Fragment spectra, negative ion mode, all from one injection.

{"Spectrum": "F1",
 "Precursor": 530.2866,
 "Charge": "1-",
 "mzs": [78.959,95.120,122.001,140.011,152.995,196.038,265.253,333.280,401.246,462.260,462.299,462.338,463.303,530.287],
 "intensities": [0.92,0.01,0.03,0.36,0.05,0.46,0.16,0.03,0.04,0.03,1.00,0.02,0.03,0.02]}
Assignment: Composition C24H46NNaO8P-; not identified further. Likely class: Glycerophospholipids. Another ion of the same compound would help confirm this. Confidence 0.97. tR 704 s. Energy setting: 35.
Peak formulas, by exact mass: 78.959: O3P-; 265.253: C18H33O-; 462.299: C23H45NO6P- (loss of CHNaO2); 530.287: precursor

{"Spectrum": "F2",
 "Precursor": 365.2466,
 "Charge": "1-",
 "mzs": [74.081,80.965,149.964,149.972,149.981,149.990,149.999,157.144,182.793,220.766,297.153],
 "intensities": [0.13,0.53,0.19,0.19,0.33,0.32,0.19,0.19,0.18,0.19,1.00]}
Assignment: Unassigned. tR 708 s. Energy setting: 35.

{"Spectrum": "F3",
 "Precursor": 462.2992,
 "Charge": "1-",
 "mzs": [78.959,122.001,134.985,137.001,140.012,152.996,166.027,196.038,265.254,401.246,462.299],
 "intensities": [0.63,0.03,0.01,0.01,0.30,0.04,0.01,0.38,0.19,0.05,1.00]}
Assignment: Composition C23H45NO6P-; not identified further. Likely class: Glycerophospholipids. Confidence 1.00. tR 704 s. Energy setting: 35.
Peak formulas, by exact mass: 78.959: O3P-; 122.001: C2H5NO3P-; 140.012: C2H7NO4P-; 152.996: C3H6O5P-; 196.038: C5H11NO5P-; 265.254: C18H33O- (loss of C5H12NO5P); 401.246: C21H38O5P- (loss of C2H7NO); 462.299: precursor

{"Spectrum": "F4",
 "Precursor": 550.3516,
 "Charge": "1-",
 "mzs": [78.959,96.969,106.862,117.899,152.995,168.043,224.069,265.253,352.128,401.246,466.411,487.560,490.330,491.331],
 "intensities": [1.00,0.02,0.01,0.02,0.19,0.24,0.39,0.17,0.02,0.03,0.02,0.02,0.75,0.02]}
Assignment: Composition C27H53NO8P-; not identified further. Likely class: Glycerophospholipids. Confidence 1.00. tR 698 s. Energy setting: 35.
Peak formulas, by exact mass: 78.959: O3P-; 152.995: C3H6O5P-; 168.043: C4H11NO4P-; 224.069: C7H15NO5P-; 265.253: C18H33O-; 490.330: C25H49NO6P- (loss of C2H4O2)

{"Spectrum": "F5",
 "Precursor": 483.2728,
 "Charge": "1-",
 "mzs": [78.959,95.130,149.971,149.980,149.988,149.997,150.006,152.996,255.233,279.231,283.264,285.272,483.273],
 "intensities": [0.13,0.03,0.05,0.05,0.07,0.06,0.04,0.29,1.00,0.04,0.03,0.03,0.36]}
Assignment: Composition C22H44O9P-; not identified further. Likely class: Glycerophospholipids. Confidence 1.00. tR 709 s. Energy setting: 35.
Peak formulas, by exact mass: 78.959: O3P-; 152.996: C3H6O5P-; 255.233: C16H31O2-; 483.273: precursor

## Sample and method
Sample origin: Homo sapiens
Acquired on: Thermo Fusion Tribrid Orbitrap
Sample: material: colon biopsy; clinical group: non-IBD control; treatment: none (non-IBD control); sample source: Biopsy; chromatography: Reversed phase; ACQUITY UPLC CSH C18 (100 x 1 mm, 1.7 um); factor: Control
Data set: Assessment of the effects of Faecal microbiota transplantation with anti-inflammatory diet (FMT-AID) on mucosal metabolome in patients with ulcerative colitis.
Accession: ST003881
